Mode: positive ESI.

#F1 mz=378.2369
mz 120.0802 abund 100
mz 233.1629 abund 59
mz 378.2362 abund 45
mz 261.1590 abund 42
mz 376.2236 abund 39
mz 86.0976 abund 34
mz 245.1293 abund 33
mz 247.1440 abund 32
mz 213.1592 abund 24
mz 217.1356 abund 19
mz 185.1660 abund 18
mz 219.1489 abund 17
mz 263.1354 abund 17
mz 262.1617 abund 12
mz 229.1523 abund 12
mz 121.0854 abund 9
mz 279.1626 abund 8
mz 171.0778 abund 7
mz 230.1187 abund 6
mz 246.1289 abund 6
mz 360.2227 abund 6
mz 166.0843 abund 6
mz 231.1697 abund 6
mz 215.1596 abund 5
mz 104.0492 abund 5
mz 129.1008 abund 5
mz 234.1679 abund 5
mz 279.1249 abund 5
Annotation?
Likely formula C20H31N3O4 ([M+H]+, ion C20H32N3O4+). Confidence 0.96. Eluted at 3.1 min.
Peak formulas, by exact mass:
  104.0492: C7H6N+
  120.0802: C8H10N+
  129.1008: C6H13N2O+
  213.1592: C11H21N2O2+
  219.1489: C13H19N2O+
  230.1187: C14H16NO2+
  231.1697: C11H23N2O3+
  233.1629: C14H21N2O+
  245.1293: C14H17N2O2+
  246.1289: C18H16N+
  247.1440: C14H19N2O2+
  261.1590: C15H21N2O2+
  378.2362: precursor

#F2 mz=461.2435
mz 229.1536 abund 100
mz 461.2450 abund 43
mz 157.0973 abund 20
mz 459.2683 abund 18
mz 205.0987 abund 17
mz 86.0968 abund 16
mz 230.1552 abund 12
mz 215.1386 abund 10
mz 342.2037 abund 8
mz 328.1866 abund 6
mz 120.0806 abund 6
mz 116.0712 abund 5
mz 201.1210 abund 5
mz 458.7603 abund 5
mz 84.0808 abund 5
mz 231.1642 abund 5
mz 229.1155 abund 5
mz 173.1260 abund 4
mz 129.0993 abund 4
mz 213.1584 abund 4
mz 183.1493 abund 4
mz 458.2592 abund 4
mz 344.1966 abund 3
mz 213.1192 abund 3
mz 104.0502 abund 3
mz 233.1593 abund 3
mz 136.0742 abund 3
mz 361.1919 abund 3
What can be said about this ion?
Likely formula C20H36N4O6S ([M+H]+, ion C20H37N4O6S+). Likely class: Carboxylic acids and derivatives. Confidence 0.91. Eluted at 3.1 min.
Structure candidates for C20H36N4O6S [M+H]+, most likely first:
  CCC(C)C(NC(=O)C1CCCN1C(=O)C(CCSC)NC(=O)C(N)C(C)O)C(=O)O (in silico), p=0.08
  CSCCC(NC(=O)C(N)C(C)O)C(=O)N1CCCC1C(=O)NC(CC(C)C)C(=O)O (in silico), p=0.03
  none of these, p=0.89
Peak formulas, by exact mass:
  84.0808: C5H10N+
  86.0968: C5H12N+
  116.0712: C5H10NO2+
  120.0806: C8H10N+
  157.0973: C7H13N2O2+
  205.0987: C8H17N2O2S+
  215.1386: C10H19N2O3+
  229.1536: C11H21N2O3+
  231.1642: C10H23N4S+
  328.1866: C15H26N3O5+
  461.2450: precursor

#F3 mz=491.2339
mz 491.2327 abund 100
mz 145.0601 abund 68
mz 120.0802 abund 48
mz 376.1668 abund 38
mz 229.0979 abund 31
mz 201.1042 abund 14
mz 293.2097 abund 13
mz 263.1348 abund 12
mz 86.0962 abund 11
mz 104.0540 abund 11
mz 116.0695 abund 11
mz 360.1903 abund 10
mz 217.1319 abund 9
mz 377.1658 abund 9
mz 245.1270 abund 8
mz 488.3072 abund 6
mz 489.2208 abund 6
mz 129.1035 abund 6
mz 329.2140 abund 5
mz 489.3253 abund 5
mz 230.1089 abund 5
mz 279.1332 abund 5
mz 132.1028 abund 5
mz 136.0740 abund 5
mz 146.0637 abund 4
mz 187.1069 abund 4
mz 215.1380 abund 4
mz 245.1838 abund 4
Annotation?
Likely formula C24H34N4O5S ([M+H]+, ion C24H35N4O5S+). Likely class: Polypeptides. Confidence 0.90. Eluted at 3.4 min.
Structure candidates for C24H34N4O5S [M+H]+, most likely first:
  CSCCC(N)C(=O)N1CCCC1C(=O)NC(Cc1ccccc1)C(=O)N1CCCC1C(=O)O (in silico), p=0.22
  none of these, p=0.78
Peak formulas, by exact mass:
  86.0962: C5H12N+
  116.0695: C5H10NO2+
  120.0802: C8H10N+
  132.1028: C6H14NO2+
  145.0601: C5H9N2O3+
  187.1069: C8H15N2O3+
  201.1042: C9H17N2OS+
  215.1380: C10H19N2O3+
  217.1319: C13H17N2O+
  229.0979: C13H13N2O2+
  245.1270: C14H17N2O2+
  245.1838: C12H25N2O3+
  263.1348: C9H19N4O5+
  279.1332: C14H19N2O4+
  293.2097: C18H29O3+
  360.1903: C19H26N3O4+
  491.2327: precursor

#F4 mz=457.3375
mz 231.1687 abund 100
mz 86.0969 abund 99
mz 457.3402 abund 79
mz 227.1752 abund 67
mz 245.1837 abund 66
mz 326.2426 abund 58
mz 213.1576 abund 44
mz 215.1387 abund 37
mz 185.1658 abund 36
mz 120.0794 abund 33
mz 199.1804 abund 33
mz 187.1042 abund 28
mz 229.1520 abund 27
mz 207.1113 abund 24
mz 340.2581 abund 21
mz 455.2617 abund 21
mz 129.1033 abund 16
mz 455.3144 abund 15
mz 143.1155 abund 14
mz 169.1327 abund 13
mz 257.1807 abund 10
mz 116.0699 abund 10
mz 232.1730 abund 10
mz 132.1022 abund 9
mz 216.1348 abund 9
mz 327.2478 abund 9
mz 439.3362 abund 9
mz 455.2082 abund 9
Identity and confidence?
Likely formula C23H44N4O5 ([M+H]+, ion C23H45N4O5+). Confidence 0.95. Eluted at 3.6 min.
Peak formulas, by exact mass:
  86.0969: C5H12N+
  116.0699: C5H10NO2+
  120.0794: C8H10N+
  132.1022: C6H14NO2+
  169.1327: C9H17N2O+
  185.1658: C10H21N2O+
  199.1804: C11H23N2O+
  207.1113: C11H15N2O2+
  213.1576: C11H21N2O2+
  215.1387: C10H19N2O3+
  216.1348: C9H18N3O3+
  227.1752: C12H23N2O2+
  231.1687: C11H23N2O3+
  245.1837: C12H25N2O3+
  326.2426: C17H32N3O3+
  340.2581: C18H34N3O3+
  457.3402: precursor

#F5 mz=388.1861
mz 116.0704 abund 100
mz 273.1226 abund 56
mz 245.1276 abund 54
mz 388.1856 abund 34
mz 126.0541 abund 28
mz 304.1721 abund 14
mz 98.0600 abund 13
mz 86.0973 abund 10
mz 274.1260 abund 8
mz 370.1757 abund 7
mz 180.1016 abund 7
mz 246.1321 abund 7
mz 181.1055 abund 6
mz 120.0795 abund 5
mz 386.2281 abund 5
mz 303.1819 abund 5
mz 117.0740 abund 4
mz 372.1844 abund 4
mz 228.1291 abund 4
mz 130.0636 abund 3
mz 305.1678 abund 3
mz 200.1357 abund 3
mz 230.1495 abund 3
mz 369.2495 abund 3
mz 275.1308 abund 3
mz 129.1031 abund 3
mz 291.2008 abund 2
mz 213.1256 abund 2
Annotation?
Likely formula C20H25N3O5 ([M+H]+, ion C20H26N3O5+). Likely class: Carboxylic acids and derivatives. Confidence 0.98. Eluted at 3.2 min.
Structure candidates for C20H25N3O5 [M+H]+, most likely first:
  O=CN1CCCC1C(=O)NC(Cc1ccccc1)C(=O)N1CCCC1C(=O)O (in silico), p=0.20
  none of these, p=0.80
Peak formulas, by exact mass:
  86.0973: C5H12N+
  98.0600: C5H8NO+
  116.0704: C5H10NO2+
  120.0795: C8H10N+
  126.0541: C6H8NO2+
  180.1016: C10H14NO2+
  245.1276: C14H17N2O2+
  273.1226: C15H17N2O3+
  370.1757: C20H24N3O4+
  388.1856: precursor

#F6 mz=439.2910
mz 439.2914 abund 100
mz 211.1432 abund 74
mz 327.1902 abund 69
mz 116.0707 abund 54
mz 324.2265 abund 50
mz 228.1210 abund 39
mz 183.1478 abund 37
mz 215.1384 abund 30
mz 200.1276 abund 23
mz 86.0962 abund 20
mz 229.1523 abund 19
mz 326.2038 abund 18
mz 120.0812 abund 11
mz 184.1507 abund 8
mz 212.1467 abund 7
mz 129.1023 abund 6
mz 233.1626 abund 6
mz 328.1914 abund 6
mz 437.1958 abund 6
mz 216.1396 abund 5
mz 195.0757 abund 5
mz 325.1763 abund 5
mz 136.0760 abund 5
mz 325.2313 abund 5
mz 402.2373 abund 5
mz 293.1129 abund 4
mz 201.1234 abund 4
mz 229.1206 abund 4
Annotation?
Likely formula C22H38N4O5 ([M+H]+, ion C22H39N4O5+). Likely class: Polypeptides. Confidence 0.97. Eluted at 3.4 min.
Structure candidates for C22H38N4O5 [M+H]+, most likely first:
  CCC(C)C(N)C(=O)N1CCCC1C(=O)NC(CC(C)C)C(=O)N1CCCC1C(=O)O (in silico), p=0.05
  CC(C)CC(N)C(=O)N1CCCC1C(=O)NC(CC(C)C)C(=O)N1CCCC1C(=O)O (in silico), p=0.04
  CCC(C)C(NC(=O)C1CCCN1C(=O)C(N)CC(C)C)C(=O)N1CCCC1C(=O)O (in silico), p=0.03
  none of these, p=0.88
Peak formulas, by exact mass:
  86.0962: C5H12N+
  116.0707: C5H10NO2+
  120.0812: C8H10N+
  129.1023: C6H13N2O+
  136.0760: C8H10NO+
  183.1478: C10H19N2O+
  195.0757: C9H11N2O3+
  200.1276: C10H18NO3+
  201.1234: C9H17N2O3+
  211.1432: C11H19N2O2+
  215.1384: C10H19N2O3+
  233.1626: C14H21N2O+
  324.2265: C17H30N3O3+
  325.1763: C16H25N2O5+
  327.1902: C16H27N2O5+
  439.2914: precursor

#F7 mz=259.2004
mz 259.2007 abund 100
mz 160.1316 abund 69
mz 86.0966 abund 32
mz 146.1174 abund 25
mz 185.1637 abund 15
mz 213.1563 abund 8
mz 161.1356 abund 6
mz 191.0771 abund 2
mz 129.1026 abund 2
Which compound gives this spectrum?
Likely formula C13H26N2O3 ([M+H]+, ion C13H27N2O3+). Likely class: Carboxylic acids and derivatives. Confidence 0.98. Eluted at 3.2 min.
Peak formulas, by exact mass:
  86.0966: C5H12N+
  146.1174: C7H16NO2+
  160.1316: C8H18NO2+
  185.1637: C10H21N2O+
  259.2007: precursor

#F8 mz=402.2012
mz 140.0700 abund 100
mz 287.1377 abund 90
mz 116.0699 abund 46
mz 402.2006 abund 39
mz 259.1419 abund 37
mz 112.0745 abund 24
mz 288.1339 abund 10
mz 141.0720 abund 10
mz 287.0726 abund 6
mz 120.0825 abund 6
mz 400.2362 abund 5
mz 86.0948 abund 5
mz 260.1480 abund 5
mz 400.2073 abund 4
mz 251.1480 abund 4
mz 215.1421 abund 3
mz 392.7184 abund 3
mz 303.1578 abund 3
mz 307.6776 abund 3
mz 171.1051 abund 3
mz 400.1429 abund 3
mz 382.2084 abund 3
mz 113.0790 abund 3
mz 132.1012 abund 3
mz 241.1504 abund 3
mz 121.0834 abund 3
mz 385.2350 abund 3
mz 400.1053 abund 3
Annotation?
Likely formula C21H27N3O5 ([M+H]+, ion C21H28N3O5+). Likely class: Polypeptides. Confidence 0.97. Eluted at 3.4 min.
Structure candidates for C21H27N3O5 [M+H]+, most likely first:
  CC(=O)N1CCCC1C(=O)NC(Cc1ccccc1)C(=O)N1CCCC1C(=O)O (in silico), p=0.23
  none of these, p=0.77
Peak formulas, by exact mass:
  112.0745: C6H10NO+
  116.0699: C5H10NO2+
  140.0700: C7H10NO2+
  259.1419: C15H19N2O2+
  287.1377: C16H19N2O3+
  288.1339: C15H18N3O3+
  402.2006: precursor

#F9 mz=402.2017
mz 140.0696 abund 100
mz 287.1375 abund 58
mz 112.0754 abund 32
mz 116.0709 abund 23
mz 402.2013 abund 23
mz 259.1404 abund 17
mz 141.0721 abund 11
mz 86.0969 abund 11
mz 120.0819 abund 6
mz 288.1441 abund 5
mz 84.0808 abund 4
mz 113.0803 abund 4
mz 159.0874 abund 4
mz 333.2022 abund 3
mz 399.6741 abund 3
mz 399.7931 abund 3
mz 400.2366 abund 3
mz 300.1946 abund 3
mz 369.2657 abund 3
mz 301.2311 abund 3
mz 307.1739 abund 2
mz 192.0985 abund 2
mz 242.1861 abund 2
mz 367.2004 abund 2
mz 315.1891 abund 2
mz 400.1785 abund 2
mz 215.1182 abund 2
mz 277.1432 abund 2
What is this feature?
Likely formula C21H27N3O5 ([M+H]+, ion C21H28N3O5+). Likely class: Polypeptides. Confidence 0.97. Eluted at 3.4 min.
Structure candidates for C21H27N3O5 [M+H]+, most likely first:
  CC(=O)N1CCCC1C(=O)NC(Cc1ccccc1)C(=O)N1CCCC1C(=O)O (in silico), p=0.23
  none of these, p=0.77
Peak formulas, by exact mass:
  84.0808: C5H10N+
  86.0969: C5H12N+
  112.0754: C6H10NO+
  116.0709: C5H10NO2+
  140.0696: C7H10NO2+
  287.1375: C16H19N2O3+
  402.2013: precursor

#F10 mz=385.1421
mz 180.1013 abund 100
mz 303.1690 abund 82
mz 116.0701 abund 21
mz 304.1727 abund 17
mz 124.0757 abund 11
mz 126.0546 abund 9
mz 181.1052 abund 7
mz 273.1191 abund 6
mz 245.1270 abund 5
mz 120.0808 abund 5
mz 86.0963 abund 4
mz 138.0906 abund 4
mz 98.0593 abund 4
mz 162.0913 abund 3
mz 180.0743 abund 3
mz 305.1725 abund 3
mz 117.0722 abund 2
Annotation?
No confident match or formula. Eluted at 3.2 min.

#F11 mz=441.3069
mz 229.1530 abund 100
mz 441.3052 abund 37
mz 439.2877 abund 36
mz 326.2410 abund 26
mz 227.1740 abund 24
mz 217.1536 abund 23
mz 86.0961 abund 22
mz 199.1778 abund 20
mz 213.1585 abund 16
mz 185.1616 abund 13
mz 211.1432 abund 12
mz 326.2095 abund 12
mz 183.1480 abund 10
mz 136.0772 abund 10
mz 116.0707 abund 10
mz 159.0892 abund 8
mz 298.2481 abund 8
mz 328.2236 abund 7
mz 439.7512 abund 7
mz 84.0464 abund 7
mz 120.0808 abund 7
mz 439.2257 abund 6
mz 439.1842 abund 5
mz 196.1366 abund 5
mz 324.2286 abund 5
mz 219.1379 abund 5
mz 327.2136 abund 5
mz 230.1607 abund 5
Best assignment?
Likely formula C22H40N4O5 ([M+H]+, ion C22H41N4O5+). Confidence 0.94. Eluted at 3.1 min.
Peak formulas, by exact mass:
  86.0961: C5H12N+
  116.0707: C5H10NO2+
  120.0808: C8H10N+
  183.1480: C10H19N2O+
  211.1432: C11H19N2O2+
  213.1585: C11H21N2O2+
  217.1536: C10H21N2O3+
  219.1379: C14H19O2+
  227.1740: C12H23N2O2+
  229.1530: C11H21N2O3+
  298.2481: C16H32N3O2+
  324.2286: C17H30N3O3+
  326.2095: C21H28NO2+
  326.2410: C17H32N3O3+
  441.3052: precursor

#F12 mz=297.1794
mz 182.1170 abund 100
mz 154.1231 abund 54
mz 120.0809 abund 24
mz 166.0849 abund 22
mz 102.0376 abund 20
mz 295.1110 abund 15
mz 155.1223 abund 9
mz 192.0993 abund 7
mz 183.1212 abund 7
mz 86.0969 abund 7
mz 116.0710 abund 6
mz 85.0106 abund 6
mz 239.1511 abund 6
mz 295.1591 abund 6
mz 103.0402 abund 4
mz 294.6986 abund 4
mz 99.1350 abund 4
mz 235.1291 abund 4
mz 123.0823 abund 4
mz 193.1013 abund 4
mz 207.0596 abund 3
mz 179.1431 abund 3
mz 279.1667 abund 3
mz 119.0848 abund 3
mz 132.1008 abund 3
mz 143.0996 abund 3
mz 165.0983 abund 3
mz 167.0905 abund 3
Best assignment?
Likely formula C15H24N2O4 ([M+H]+, ion C15H25N2O4+). Confidence 0.95. Eluted at 3.1 min.
Peak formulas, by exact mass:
  86.0969: C5H12N+
  116.0710: C5H10NO2+
  120.0809: C8H10N+
  154.1231: C9H16NO+
  166.0849: C9H12NO2+
  182.1170: C10H16NO2+

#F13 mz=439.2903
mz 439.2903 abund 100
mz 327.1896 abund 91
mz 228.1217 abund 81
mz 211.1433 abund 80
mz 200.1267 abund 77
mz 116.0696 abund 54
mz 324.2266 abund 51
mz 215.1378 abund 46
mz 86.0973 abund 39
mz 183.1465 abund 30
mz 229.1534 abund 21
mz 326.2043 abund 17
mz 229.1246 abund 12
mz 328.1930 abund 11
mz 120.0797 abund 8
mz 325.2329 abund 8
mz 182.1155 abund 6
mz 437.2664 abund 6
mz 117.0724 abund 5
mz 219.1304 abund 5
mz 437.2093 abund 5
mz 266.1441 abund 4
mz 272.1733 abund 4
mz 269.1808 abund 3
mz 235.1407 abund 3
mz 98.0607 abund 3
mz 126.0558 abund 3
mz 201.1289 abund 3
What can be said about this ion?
Likely formula C22H38N4O5 ([M+H]+, ion C22H39N4O5+). Likely class: Polypeptides. Confidence 0.94. Eluted at 3.4 min.
Peak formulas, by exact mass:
  86.0973: C5H12N+
  116.0696: C5H10NO2+
  120.0797: C8H10N+
  200.1267: C10H18NO3+
  211.1433: C11H19N2O2+
  215.1378: C10H19N2O3+
  228.1217: C11H18NO4+
  229.1534: C11H21N2O3+
  324.2266: C17H30N3O3+
  326.2043: C16H28N3O4+
  327.1896: C16H27N2O5+
  439.2903: precursor

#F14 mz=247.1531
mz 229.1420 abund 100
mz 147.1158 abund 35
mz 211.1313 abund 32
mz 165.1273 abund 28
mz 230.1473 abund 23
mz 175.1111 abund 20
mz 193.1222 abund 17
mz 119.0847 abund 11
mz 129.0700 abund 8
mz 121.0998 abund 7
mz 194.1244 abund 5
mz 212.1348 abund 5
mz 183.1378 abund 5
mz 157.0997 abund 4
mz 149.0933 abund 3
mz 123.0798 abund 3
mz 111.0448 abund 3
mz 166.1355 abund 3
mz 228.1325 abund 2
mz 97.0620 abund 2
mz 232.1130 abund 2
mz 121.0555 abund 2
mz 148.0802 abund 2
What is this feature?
The ion is C12H23O5+. Confidence 1.00. Eluted at 3.4 min.
Peak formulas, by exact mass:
  119.0847: C9H11+
  121.0998: C9H13+
  129.0700: C10H9+
  147.1158: C11H15+
  157.0997: C12H13+
  165.1273: C11H17O+
  175.1111: C12H15O+
  183.1378: C11H19O2+
  193.1222: C12H17O2+
  211.1313: C12H19O3+
  229.1420: C12H21O4+

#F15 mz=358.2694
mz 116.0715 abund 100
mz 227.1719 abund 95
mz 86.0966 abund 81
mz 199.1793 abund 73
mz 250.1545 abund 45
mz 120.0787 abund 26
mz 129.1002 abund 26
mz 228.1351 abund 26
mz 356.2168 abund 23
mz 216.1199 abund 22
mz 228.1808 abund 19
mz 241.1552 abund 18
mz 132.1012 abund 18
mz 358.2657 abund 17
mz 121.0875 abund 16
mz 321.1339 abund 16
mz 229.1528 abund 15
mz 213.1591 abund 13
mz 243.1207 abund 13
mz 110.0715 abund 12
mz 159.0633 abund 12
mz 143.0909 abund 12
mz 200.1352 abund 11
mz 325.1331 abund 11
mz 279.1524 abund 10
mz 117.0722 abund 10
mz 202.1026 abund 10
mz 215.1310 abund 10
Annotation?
Likely formula C18H35N3O4 ([M+H]+, ion C18H36N3O4+). Confidence 0.95. Eluted at 3.2 min.
Peak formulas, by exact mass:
  86.0966: C5H12N+
  110.0715: C5H8N3+
  116.0715: C5H10NO2+
  121.0875: C8H11N+•
  132.1012: C6H14NO2+
  199.1793: C11H23N2O+
  213.1591: C11H21N2O2+
  229.1528: C11H21N2O3+
  241.1552: C12H21N2O3+
  250.1545: C15H22O3+•
  358.2657: precursor

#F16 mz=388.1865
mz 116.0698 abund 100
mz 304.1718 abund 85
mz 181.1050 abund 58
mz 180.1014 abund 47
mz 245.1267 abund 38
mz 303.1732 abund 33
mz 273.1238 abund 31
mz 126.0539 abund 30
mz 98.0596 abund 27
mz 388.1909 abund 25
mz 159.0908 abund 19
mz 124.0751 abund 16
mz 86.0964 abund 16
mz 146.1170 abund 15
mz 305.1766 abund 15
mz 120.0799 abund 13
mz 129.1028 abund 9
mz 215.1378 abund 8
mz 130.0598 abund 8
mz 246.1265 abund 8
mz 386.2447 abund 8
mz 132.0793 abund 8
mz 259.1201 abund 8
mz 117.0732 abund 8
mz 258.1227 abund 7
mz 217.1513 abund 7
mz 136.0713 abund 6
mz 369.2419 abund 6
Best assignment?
Likely formula C20H25N3O5 ([M+H]+, ion C20H26N3O5+). Likely class: Carboxylic acids and derivatives. Confidence 0.92. Eluted at 3.3 min.
Structure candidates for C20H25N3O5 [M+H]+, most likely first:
  O=CN1CCCC1C(=O)NC(Cc1ccccc1)C(=O)N1CCCC1C(=O)O (in silico), p=0.20
  none of these, p=0.80
Peak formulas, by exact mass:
  86.0964: C5H12N+
  98.0596: C5H8NO+
  116.0698: C5H10NO2+
  120.0799: C8H10N+
  124.0751: C7H10NO+
  126.0539: C6H8NO2+
  129.1028: C6H13N2O+
  130.0598: C4H8N3O2+
  132.0793: C9H10N+
  136.0713: C3H10N3O3+
  146.1170: C7H16NO2+
  159.0908: C10H11N2+
  180.1014: C10H14NO2+
  215.1378: C10H19N2O3+
  245.1267: C14H17N2O2+
  246.1265: C18H16N+
  258.1227: C14H16N3O2+
  273.1238: C15H17N2O3+

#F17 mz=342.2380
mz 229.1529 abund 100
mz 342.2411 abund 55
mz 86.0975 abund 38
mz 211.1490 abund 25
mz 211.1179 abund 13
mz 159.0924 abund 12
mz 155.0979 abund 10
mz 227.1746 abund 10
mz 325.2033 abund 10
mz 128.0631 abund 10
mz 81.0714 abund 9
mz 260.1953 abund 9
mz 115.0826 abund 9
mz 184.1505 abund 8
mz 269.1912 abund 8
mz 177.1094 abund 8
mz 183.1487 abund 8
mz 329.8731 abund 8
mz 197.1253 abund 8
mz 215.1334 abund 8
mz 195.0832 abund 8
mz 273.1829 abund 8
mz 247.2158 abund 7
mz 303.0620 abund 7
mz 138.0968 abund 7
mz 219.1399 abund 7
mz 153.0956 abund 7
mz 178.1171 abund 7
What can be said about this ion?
Not annotated. Eluted at 3.3 min.

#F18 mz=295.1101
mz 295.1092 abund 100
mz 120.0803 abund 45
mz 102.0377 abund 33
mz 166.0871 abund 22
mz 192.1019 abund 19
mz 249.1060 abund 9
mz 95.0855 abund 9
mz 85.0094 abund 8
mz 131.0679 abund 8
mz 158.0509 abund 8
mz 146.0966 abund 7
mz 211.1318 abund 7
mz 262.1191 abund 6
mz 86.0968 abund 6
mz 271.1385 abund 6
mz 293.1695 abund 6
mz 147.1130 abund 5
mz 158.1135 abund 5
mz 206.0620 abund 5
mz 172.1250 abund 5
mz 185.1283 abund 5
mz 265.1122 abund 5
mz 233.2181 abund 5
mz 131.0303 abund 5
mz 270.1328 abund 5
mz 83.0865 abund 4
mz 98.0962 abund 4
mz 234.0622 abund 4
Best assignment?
Ion formula probably C14H19N2O3S+. Confidence 0.58. Eluted at 3.2 min.
Peak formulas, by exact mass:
  83.0865: C6H11+
  85.0094: C4H5S+
  86.0968: C5H12N+
  95.0855: C7H11+
  98.0962: C6H12N+
  102.0377: C4H8NS+
  120.0803: C8H10N+
  146.0966: C10H12N+
  147.1130: C6H15N2O2+
  166.0871: C9H12NO2+
  172.1250: C13H16+•
  192.1019: C11H14NO2+
  206.0620: C11H12NOS+
  249.1060: C13H17N2OS+
  295.1092: precursor

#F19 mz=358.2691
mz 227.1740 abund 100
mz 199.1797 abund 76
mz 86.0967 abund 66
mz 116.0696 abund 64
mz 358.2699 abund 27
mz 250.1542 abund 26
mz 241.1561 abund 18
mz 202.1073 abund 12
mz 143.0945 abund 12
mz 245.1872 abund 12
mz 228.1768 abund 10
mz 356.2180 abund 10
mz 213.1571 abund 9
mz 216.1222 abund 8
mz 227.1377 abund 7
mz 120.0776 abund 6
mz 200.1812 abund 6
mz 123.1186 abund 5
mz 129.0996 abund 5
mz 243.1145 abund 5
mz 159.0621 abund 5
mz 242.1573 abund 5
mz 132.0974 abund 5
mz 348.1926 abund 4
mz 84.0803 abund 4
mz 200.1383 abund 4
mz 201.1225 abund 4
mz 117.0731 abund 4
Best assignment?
Likely formula C18H35N3O4 ([M+H]+, ion C18H36N3O4+). Confidence 0.98. Eluted at 3.2 min.
Peak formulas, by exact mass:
  84.0803: C5H10N+
  86.0967: C5H12N+
  116.0696: C5H10NO2+
  199.1797: C11H23N2O+
  202.1073: C9H16NO4+
  216.1222: C10H18NO4+
  227.1377: C11H19N2O3+
  227.1740: C12H23N2O2+
  245.1872: C12H25N2O3+
  250.1542: C15H22O3+•
  358.2699: precursor

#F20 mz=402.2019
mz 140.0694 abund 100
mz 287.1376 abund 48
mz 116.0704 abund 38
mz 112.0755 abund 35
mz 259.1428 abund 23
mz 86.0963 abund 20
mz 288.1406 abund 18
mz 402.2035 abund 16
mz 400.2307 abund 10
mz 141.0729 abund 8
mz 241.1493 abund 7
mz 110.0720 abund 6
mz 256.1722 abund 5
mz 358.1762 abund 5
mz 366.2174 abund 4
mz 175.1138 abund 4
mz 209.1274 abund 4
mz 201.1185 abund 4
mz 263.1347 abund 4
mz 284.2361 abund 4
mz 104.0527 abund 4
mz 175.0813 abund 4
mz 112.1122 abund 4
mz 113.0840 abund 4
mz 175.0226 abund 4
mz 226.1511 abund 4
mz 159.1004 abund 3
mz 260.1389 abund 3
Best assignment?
Likely formula C21H27N3O5 ([M+H]+, ion C21H28N3O5+). Likely class: Polypeptides. Confidence 0.95. Eluted at 3.4 min.
Structure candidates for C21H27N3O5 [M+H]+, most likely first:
  CC(=O)N1CCCC1C(=O)NC(Cc1ccccc1)C(=O)N1CCCC1C(=O)O (in silico), p=0.23
  none of these, p=0.77
Peak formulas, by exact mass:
  86.0963: C5H12N+
  112.0755: C6H10NO+
  116.0704: C5H10NO2+
  140.0694: C7H10NO2+
  259.1428: C15H19N2O2+
  287.1376: C16H19N2O3+
  358.1762: C19H24N3O4+
  402.2035: precursor

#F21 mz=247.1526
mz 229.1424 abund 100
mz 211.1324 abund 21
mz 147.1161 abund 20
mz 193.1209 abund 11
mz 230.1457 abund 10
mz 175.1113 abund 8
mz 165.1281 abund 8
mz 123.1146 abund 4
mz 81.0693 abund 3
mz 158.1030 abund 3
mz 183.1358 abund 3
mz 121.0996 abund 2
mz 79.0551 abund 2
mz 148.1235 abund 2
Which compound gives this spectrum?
The ion is C12H23O5+. Confidence 1.00. Eluted at 3.4 min.
Peak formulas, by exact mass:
  147.1161: C11H15+
  165.1281: C11H17O+
  175.1113: C12H15O+
  193.1209: C12H17O2+
  211.1324: C12H19O3+
  229.1424: C12H21O4+

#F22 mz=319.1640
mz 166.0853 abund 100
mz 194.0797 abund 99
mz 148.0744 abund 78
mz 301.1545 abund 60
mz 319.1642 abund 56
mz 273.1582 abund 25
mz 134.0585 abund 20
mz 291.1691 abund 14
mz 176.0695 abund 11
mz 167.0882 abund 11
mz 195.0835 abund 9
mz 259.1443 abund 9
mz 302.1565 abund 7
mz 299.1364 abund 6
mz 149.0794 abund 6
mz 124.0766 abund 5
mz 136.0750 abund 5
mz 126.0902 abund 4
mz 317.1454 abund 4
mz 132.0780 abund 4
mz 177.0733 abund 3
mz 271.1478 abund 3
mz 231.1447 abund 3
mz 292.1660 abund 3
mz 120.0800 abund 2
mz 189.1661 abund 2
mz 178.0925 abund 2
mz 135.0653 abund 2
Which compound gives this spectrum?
Likely formula C17H22N2O4 ([M+H]+, ion C17H23N2O4+). Confidence 0.95. Eluted at 3.6 min.
Peak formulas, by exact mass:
  124.0766: C7H10NO+
  126.0902: C7H12NO+
  134.0585: C8H8NO+
  136.0750: C8H10NO+
  148.0744: C9H10NO+
  166.0853: C9H12NO2+
  176.0695: C10H10NO2+
  194.0797: C10H12NO3+
  259.1443: C15H19N2O2+
  273.1582: C16H21N2O2+
  291.1691: C16H23N2O3+
  301.1545: C17H21N2O3+
  319.1642: precursor

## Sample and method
Organism or sample type: Mus musculus
Instrument: maXis
Sample: health: NASH, obesity, HCC; antibiotics: none; method: reverse phase C18, ESI positive, maXis Impact HD; material: feces; strain: C57Bl/6; time: 11 months; treatment: high-fat diet; extract: ethanol-water (9:1); genotype: wild type
Project: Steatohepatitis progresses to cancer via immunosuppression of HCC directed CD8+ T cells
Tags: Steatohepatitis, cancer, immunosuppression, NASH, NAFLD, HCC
